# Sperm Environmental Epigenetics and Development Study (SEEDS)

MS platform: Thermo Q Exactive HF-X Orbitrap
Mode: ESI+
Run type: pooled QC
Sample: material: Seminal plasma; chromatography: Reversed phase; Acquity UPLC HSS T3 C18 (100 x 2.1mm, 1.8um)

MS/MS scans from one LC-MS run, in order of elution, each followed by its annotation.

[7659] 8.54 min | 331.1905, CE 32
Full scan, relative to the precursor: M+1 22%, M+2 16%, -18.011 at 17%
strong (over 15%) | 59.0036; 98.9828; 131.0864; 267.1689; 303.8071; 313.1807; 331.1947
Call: No confident match or formula.

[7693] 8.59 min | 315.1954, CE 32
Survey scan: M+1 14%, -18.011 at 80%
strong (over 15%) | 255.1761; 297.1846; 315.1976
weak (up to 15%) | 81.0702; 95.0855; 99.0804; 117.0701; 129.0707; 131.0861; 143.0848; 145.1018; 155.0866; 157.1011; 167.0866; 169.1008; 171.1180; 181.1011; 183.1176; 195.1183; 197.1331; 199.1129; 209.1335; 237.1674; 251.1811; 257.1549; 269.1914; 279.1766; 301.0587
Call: The ion is C20H27O3+. (p = 1.00).
Assigned peaks: m/z 315.1976 precursor; m/z 297.1846 C20H25O2+ loss of H2O; m/z 209.1335 C16H17+; m/z 199.1129 C14H15O+; m/z 197.1331 C15H17+; m/z 183.1176 C14H15+; m/z 181.1011 C14H13+; m/z 169.1008 C13H13+; m/z 167.0866 C13H11+; m/z 157.1011 C12H13+; m/z 155.0866 C12H11+; m/z 145.1018 C11H13+; m/z 143.0848 C11H11+; m/z 131.0861 C10H11+; m/z 129.0707 C10H9+; m/z 117.0701 C9H9+; m/z 99.0804 C6H11O+; m/z 95.0855 C7H11+; m/z 81.0702 C6H9+

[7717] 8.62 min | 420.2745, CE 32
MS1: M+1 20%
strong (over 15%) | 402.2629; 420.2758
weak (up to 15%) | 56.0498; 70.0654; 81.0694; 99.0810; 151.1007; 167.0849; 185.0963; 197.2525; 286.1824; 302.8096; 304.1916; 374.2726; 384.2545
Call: Best ion formula, uncertain: C24H38NO5+. (p = 0.61).
Assigned peaks: m/z 420.2758 precursor; m/z 402.2629 C24H36NO4+ loss of H2O; m/z 384.2545 C24H34NO3+ loss of 2 H2O; m/z 304.1916 C18H26NO3+; m/z 185.0963 C13H13O+; m/z 167.0849 C13H11+; m/z 99.0810 C6H11O+; m/z 81.0694 C6H9+; m/z 70.0654 C4H8N+; m/z 56.0498 C3H6N+

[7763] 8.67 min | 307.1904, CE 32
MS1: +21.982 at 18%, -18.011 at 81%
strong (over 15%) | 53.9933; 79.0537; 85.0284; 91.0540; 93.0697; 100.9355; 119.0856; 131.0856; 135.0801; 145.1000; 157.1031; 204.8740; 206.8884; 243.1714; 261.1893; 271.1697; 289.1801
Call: The ion is C18H27O4+. (p = 0.99).
Assigned peaks: m/z 289.1801 C18H25O3+ loss of H2O; m/z 271.1697 C18H23O2+ loss of 2 H2O; m/z 135.0801 C9H11O+; m/z 131.0856 C10H11+; m/z 119.0856 C9H11+; m/z 93.0697 C7H9+; m/z 91.0540 C7H7+; m/z 85.0284 C4H5O2+; m/z 79.0537 C6H7+

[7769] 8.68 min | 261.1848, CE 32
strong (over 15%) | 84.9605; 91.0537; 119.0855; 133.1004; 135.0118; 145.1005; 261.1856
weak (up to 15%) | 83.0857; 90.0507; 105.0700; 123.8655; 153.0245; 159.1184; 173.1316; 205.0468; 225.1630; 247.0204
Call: The ion is C17H25O2+. (p = 0.95).
Assigned peaks: m/z 261.1856 precursor; m/z 225.1630 C17H21+ loss of 2 H2O; m/z 145.1005 C11H13+; m/z 133.1004 C10H13+; m/z 119.0855 C9H11+; m/z 105.0700 C8H9+; m/z 91.0537 C7H7+; m/z 83.0857 C6H11+

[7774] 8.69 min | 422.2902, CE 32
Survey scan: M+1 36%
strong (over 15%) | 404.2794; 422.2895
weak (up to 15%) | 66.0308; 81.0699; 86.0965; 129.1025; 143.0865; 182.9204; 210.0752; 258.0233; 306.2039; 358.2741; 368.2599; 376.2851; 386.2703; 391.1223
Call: The ion is C24H40NO5+. (p = 0.99).
Assigned peaks: m/z 422.2895 precursor; m/z 404.2794 C24H38NO4+ loss of H2O; m/z 386.2703 C24H36NO3+ loss of 2 H2O; m/z 376.2851 C23H38NO3+ loss of CH2O2; m/z 368.2599 C24H34NO2+ loss of 3 H2O; m/z 358.2741 C23H36NO2+ loss of CH2O2 + H2O; m/z 143.0865 C11H11+; m/z 86.0965 C5H12N+; m/z 81.0699 C6H9+

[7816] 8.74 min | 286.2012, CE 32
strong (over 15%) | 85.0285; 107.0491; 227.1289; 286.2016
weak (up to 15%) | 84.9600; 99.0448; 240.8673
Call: The ion is C15H28NO4+. Class: Fatty Acyls. (p = 1.00).
Assigned peaks: m/z 286.2016 precursor; m/z 227.1289 C12H19O4+ loss of C3H9N; m/z 107.0491 C7H7O+; m/z 99.0448 C5H7O2+; m/z 85.0285 C4H5O2+

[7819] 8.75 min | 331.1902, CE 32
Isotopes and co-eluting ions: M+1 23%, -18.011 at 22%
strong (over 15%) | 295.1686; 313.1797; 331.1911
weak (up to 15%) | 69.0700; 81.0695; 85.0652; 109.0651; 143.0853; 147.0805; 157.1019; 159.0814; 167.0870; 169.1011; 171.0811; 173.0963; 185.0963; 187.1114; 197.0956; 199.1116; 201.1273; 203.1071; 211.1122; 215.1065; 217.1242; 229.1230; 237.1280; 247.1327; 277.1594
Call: The ion is C20H27O4+. (p = 1.00).
Assigned peaks: m/z 331.1911 precursor; m/z 313.1797 C20H25O3+ loss of H2O; m/z 295.1686 C20H23O2+ loss of 2 H2O; m/z 277.1594 C20H21O+ loss of 3 H2O; m/z 247.1327 C15H19O3+ loss of C5H8O; m/z 237.1280 C17H17O+ loss of C3H10O3; m/z 229.1230 C15H17O2+; m/z 215.1065 C14H15O2+; m/z 211.1122 C15H15O+; m/z 203.1071 C13H15O2+; m/z 201.1273 C14H17O+; m/z 199.1116 C14H15O+; m/z 197.0956 C14H13O+; m/z 187.1114 C13H15O+; m/z 185.0963 C13H13O+; m/z 173.0963 C12H13O+; m/z 171.0811 C12H11O+; m/z 169.1011 C13H13+; m/z 159.0814 C11H11O+; m/z 157.1019 C12H13+; m/z 147.0805 C10H11O+; m/z 143.0853 C11H11+; m/z 109.0651 C7H9O+; m/z 85.0652 C5H9O+; m/z 81.0695 C6H9+; m/z 69.0700 C5H9+

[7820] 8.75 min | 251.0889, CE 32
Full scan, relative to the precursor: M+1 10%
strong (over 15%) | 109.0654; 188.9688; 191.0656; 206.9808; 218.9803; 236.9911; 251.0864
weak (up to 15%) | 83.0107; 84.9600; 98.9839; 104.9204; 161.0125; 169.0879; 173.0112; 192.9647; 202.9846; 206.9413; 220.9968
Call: Unknown.

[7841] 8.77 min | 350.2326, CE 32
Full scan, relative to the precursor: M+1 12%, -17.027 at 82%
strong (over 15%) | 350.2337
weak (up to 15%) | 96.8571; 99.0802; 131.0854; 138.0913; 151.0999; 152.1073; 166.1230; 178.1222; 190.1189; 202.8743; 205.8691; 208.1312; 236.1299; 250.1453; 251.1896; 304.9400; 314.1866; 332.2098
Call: The ion is C20H32NO4+. (p = 0.99).
Assigned peaks: m/z 350.2337 precursor; m/z 178.1222 C11H16NO+; m/z 166.1230 C10H16NO+; m/z 152.1073 C9H14NO+; m/z 151.0999 C9H13NO+•; m/z 138.0913 C8H12NO+; m/z 131.0854 C10H11+; m/z 99.0802 C6H11O+

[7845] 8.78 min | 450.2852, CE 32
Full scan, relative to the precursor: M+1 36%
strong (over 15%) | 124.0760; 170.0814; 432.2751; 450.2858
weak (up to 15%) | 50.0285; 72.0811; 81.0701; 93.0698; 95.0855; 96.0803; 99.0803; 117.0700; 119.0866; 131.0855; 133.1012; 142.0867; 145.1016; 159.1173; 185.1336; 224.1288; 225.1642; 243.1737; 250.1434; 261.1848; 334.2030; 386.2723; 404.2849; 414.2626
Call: The ion is C25H40NO6+. (p = 0.98).
Assigned peaks: m/z 450.2858 precursor; m/z 432.2751 C25H38NO5+ loss of H2O; m/z 261.1848 C17H25O2+; m/z 250.1434 C14H20NO3+; m/z 243.1737 C17H23O+; m/z 225.1642 C17H21+; m/z 224.1288 C12H18NO3+; m/z 185.1336 C14H17+; m/z 170.0814 C8H12NO3+; m/z 159.1173 C12H15+; m/z 145.1016 C11H13+; m/z 142.0867 C7H12NO2+; m/z 133.1012 C10H13+; m/z 131.0855 C10H11+; m/z 124.0760 C7H10NO+; m/z 119.0866 C9H11+; m/z 117.0700 C9H9+; m/z 99.0803 C6H11O+; m/z 96.0803 C6H10N+; m/z 95.0855 C7H11+; m/z 93.0698 C7H9+; m/z 81.0701 C6H9+; m/z 72.0811 C4H10N+

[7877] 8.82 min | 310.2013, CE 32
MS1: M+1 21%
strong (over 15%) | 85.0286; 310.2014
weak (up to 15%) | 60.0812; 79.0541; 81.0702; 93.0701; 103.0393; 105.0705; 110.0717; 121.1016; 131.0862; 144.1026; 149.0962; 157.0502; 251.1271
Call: CAR 10:3, C17H27NO4, [M+H]+; acylcarnitine by its class-specific fragments.
Assigned peaks: m/z 310.2014 precursor; m/z 251.1271 C14H19O4+ loss of C3H9N; m/z 157.0502 C7H9O4+; m/z 149.0962 C10H13O+; m/z 131.0862 C10H11+; m/z 121.1016 C9H13+; m/z 105.0705 C8H9+; m/z 93.0701 C7H9+; m/z 85.0286 C4H5O2+; m/z 81.0702 C6H9+; m/z 60.0812 C3H10N+

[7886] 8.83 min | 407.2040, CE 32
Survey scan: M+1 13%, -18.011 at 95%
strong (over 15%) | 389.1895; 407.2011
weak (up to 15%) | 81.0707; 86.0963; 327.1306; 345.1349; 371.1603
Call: Unassigned.

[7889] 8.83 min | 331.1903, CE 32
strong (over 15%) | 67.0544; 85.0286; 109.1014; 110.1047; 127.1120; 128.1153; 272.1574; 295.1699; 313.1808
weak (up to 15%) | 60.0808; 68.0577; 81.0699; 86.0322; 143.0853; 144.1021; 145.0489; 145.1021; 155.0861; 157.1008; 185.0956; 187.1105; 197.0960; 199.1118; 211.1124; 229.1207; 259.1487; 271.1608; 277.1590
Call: The ion is C20H27O4+. (p = 0.98).
Assigned peaks: m/z 313.1808 C20H25O3+ loss of H2O; m/z 295.1699 C20H23O2+ loss of 2 H2O; m/z 277.1590 C20H21O+ loss of 3 H2O; m/z 259.1487 C20H19+ loss of H8O4; m/z 211.1124 C15H15O+; m/z 199.1118 C14H15O+; m/z 197.0960 C14H13O+; m/z 185.0956 C13H13O+; m/z 157.1008 C12H13+; m/z 155.0861 C12H11+; m/z 145.1021 C11H13+; m/z 145.0489 C6H9O4+; m/z 143.0853 C11H11+; m/z 127.1120 C8H15O+; m/z 109.1014 C8H13+; m/z 85.0286 C4H5O2+; m/z 81.0699 C6H9+; m/z 67.0544 C5H7+

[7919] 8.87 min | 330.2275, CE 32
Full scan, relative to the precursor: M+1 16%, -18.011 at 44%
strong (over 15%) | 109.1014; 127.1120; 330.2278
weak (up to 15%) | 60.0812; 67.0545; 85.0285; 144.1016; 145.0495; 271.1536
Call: The ion is C17H32NO5+. (p = 1.00).
Assigned peaks: m/z 330.2278 precursor; m/z 271.1536 C14H23O5+ loss of C3H9N; m/z 144.1016 C7H14NO2+; m/z 127.1120 C8H15O+; m/z 109.1014 C8H13+; m/z 85.0285 C4H5O2+; m/z 67.0545 C5H7+; m/z 60.0812 C3H10N+

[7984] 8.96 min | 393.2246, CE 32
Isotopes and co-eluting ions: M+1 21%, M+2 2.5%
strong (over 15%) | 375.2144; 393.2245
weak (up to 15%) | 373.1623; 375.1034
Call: The ion is C20H34NaO6+. (p = 0.92).
Possible structures for C20H34O6 [M+Na]+ (probability): 6-keto-PGF1a, CCCCCC(O)C=CC1C(O)CC(O)C1CC(=O)CCCCC(=O)O, p=36%; grayanotoxin III, CC1(O)CC23CC(O)C4(O)C(CC(O)C4(C)C)C(C)(O)C2CCC1C3O, p=5%; Kalmanol, CC1(O)CC2(O)CC(O)C3(O)C(CC(O)C3(C)C)C(C)(O)C3CCC1C32, p=4%; something else, p=55%
Assigned peaks: m/z 393.2245 precursor; m/z 375.2144 C20H32NaO5+ loss of H2O

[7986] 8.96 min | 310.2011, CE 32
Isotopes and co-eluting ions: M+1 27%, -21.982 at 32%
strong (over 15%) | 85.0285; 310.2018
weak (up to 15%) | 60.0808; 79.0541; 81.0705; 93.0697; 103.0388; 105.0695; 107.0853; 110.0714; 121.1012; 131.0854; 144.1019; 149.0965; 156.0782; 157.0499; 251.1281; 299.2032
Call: Fragments are those of a acylcarnitine. Mass fits CAR 10:3, C17H27NO4, as [M+H]+. The chain is known only by its carbons and double bonds.
Assigned peaks: m/z 310.2018 precursor; m/z 251.1281 C14H19O4+ loss of C3H9N; m/z 157.0499 C7H9O4+; m/z 149.0965 C10H13O+; m/z 144.1019 C7H14NO2+; m/z 131.0854 C10H11+; m/z 121.1012 C9H13+; m/z 105.0695 C8H9+; m/z 93.0697 C7H9+; m/z 85.0285 C4H5O2+; m/z 81.0705 C6H9+; m/z 60.0808 C3H10N+

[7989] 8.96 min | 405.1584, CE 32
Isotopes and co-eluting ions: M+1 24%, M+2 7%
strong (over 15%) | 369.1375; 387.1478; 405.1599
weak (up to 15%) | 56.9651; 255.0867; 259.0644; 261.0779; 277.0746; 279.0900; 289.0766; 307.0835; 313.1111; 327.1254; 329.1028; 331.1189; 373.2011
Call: Not annotated.

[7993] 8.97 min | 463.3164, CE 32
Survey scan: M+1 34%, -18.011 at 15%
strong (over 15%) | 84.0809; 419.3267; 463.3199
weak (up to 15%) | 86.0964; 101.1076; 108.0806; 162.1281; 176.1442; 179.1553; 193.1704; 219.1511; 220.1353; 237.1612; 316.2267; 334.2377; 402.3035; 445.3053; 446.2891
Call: No annotation.

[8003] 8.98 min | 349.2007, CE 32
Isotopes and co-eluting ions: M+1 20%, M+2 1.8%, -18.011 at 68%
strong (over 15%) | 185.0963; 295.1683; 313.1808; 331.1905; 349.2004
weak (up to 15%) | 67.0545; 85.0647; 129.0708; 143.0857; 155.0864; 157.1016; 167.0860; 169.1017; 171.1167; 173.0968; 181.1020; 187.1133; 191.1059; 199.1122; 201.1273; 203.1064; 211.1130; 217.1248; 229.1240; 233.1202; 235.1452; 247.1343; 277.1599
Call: The ion is C20H29O5+. (p = 1.00).
Assigned peaks: m/z 349.2004 precursor; m/z 331.1905 C20H27O4+ loss of H2O; m/z 313.1808 C20H25O3+ loss of 2 H2O; m/z 277.1599 C20H21O+ loss of H8O4; m/z 203.1064 C13H15O2+; m/z 201.1273 C14H17O+; m/z 199.1122 C14H15O+; m/z 191.1059 C12H15O2+; m/z 185.0963 C13H13O+; m/z 181.1020 C14H13+; m/z 173.0968 C12H13O+; m/z 171.1167 C13H15+; m/z 169.1017 C13H13+; m/z 167.0860 C13H11+; m/z 157.1016 C12H13+; m/z 155.0864 C12H11+; m/z 143.0857 C11H11+; m/z 129.0708 C10H9+; m/z 85.0647 C5H9O+; m/z 67.0545 C5H7+

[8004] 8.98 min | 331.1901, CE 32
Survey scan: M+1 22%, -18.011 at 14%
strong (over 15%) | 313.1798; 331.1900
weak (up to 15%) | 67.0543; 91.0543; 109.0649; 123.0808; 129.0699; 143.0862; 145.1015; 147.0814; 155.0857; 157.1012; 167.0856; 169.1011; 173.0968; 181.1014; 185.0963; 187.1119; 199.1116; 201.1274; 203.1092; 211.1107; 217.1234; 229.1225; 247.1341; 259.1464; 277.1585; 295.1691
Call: The ion is C20H27O4+. (p = 1.00).
Assigned peaks: m/z 331.1900 precursor; m/z 313.1798 C20H25O3+ loss of H2O; m/z 295.1691 C20H23O2+ loss of 2 H2O; m/z 277.1585 C20H21O+ loss of 3 H2O; m/z 229.1225 C15H17O2+; m/z 217.1234 C14H17O2+; m/z 201.1274 C14H17O+; m/z 199.1116 C14H15O+; m/z 187.1119 C13H15O+; m/z 185.0963 C13H13O+; m/z 181.1014 C14H13+; m/z 173.0968 C12H13O+; m/z 169.1011 C13H13+; m/z 167.0856 C13H11+; m/z 157.1012 C12H13+; m/z 155.0857 C12H11+; m/z 147.0814 C10H11O+; m/z 145.1015 C11H13+; m/z 143.0862 C11H11+; m/z 129.0699 C10H9+; m/z 123.0808 C8H11O+; m/z 109.0649 C7H9O+; m/z 91.0543 C7H7+; m/z 67.0543 C5H7+

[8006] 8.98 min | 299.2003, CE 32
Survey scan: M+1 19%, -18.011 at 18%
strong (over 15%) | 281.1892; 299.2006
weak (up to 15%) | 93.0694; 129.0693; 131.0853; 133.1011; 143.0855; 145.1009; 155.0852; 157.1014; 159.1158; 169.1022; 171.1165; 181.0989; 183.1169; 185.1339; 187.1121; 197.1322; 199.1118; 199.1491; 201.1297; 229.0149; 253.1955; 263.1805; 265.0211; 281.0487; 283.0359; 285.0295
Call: The ion is C20H27O2+. (p = 1.00).
Assigned peaks: m/z 299.2006 precursor; m/z 281.1892 C20H25O+ loss of H2O; m/z 263.1805 C20H23+ loss of 2 H2O; m/z 253.1955 C19H25+ loss of CH2O2; m/z 199.1491 C15H19+; m/z 199.1118 C14H15O+; m/z 197.1322 C15H17+; m/z 187.1121 C13H15O+; m/z 183.1169 C14H15+; m/z 171.1165 C13H15+; m/z 169.1022 C13H13+; m/z 157.1014 C12H13+; m/z 155.0852 C12H11+; m/z 145.1009 C11H13+; m/z 143.0855 C11H11+; m/z 133.1011 C10H13+; m/z 131.0853 C10H11+; m/z 129.0693 C10H9+; m/z 93.0694 C7H9+
